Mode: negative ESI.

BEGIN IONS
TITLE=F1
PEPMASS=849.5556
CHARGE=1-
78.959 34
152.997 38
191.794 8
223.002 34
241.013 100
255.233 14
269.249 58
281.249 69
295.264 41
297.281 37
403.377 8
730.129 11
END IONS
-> C44H82O13P-; most likely C44H83O13P as [M-H]-. No structure assigned. (p = 0.95). RT 19.8 min. CE 30.
Annotated peaks: 297.281 = C19H37O2-; 295.264 = C19H35O2-; 281.249 = C18H33O2-; 269.249 = C17H33O2-; 255.233 = C16H31O2-; 241.013 = C6H10O8P-; 223.002 = C6H8O7P-; 152.997 = C3H6O5P-; 78.959 = O3P-

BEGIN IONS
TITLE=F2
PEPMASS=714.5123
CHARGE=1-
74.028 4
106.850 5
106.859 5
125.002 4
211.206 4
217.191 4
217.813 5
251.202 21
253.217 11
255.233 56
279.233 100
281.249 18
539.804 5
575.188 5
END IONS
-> C39H73NO8P-; most likely C39H74NO8P as [M-H]-. No structure assigned. (p = 0.97). RT 19.8 min. CE 30.
Annotated peaks: 281.249 = C18H33O2-; 279.233 = C18H31O2-; 255.233 = C16H31O2-; 253.217 = C16H29O2-; 251.202 = C16H27O2-; 211.206 = C14H27O-; 125.002 = C2H6O4P-

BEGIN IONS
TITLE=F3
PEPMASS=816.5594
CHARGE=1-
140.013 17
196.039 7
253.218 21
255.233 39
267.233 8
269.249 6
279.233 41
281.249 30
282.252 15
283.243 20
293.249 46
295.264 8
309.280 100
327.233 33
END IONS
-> phosphatidylethanolamine; PE 20:1_22:6; C47H80NO8P; [M-H]-. RT 19.9 min. CE 30.
Annotated peaks: 327.233 = C22H31O2-; 309.280 = C20H37O2-; 295.264 = C19H35O2-; 293.249 = C19H33O2-; 283.243 = C21H31-; 281.249 = C18H33O2-; 279.233 = C18H31O2-; 269.249 = C17H33O2-; 267.233 = C17H31O2-; 255.233 = C16H31O2-; 253.218 = C16H29O2-; 196.039 = C5H11NO5P-; 140.013 = C2H7NO4P-

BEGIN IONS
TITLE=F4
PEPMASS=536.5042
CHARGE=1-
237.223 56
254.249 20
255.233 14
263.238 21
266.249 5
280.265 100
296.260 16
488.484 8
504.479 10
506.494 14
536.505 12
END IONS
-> Cer 34:1;O2, C34H67NO3, [M-H]- (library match). Only the total of carbons and double bonds is known. RT 19.9 min. CE 30.
Annotated peaks: 536.505 = C34H66NO3- precursor; 506.494 = C33H64NO2- (CH2O lost); 504.479 = C33H62NO2- (CH4O lost); 488.484 = C33H62NO- (CH4O2 lost); 296.260 = C18H34NO2-; 280.265 = C18H34NO-; 263.238 = C18H31O-; 255.233 = C16H31O2-; 254.249 = C16H32NO-; 237.223 = C16H29O-

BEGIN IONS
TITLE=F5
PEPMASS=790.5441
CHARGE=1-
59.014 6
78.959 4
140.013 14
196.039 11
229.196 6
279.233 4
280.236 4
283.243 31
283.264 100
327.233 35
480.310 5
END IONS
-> C45H77NO8P-; most likely C45H78NO8P as [M-H]-. No structure assigned. Class: Glycerophospholipids. (p = 0.97). RT 19.9 min. CE 30.
Annotated peaks: 480.310 = C23H47NO7P-; 327.233 = C22H31O2-; 283.264 = C18H35O2-; 283.243 = C21H31-; 229.196 = C17H25-; 196.039 = C5H11NO5P-; 140.013 = C2H7NO4P-; 78.959 = O3P-; 59.014 = C2H3O2-

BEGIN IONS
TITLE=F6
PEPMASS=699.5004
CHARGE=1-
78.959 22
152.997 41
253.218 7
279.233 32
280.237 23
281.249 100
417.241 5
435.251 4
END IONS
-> phosphatidic acid; PA 18:1_18:1; C39H73O8P; [M-H]-. RT 20.0 min. CE 30.
Annotated peaks: 417.241 = C21H38O6P-; 281.249 = C18H33O2-; 279.233 = C18H31O2-; 253.218 = C16H29O2-; 152.997 = C3H6O5P-; 78.959 = O3P-

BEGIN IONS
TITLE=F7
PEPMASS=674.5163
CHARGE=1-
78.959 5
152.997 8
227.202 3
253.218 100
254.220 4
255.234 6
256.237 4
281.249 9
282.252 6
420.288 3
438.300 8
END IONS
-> C37H73NO7P-; most likely C37H74NO7P as [M-H]-. No structure assigned. (p = 0.98). RT 20.0 min. CE 30.
Annotated peaks: 438.300 = C21H45NO6P-; 281.249 = C18H33O2-; 255.234 = C16H31O2-; 253.218 = C16H29O2-; 152.997 = C3H6O5P-; 78.959 = O3P-

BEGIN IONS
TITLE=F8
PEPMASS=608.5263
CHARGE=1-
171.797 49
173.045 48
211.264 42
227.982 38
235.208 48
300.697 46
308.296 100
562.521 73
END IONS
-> The ion is C37H70NO5-. (p = 0.97). RT 20.0 min. CE 30.
Annotated peaks: 562.521 = C36H68NO3- (CH2O2 lost); 308.296 = C20H38NO-; 235.208 = C16H27O-; 173.045 = C7H9O5-

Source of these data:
Species: Homo sapiens
Mass spectrometer: Thermo Q Exactive Orbitrap
Preparation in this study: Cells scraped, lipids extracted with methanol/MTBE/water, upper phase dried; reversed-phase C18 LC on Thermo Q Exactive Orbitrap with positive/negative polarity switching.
Run details: material: pancreatic cancer cells; strain: MiaPaCa-2; extract: methanol/MTBE/water lipid extraction (upper MTBE phase); chromatography: Reversed phase; Cadenza CD-C18 HPLC column (3.0 μm) 2.0 mm i.d. x 150 mm length (Imtakt, CD025)
Dataset: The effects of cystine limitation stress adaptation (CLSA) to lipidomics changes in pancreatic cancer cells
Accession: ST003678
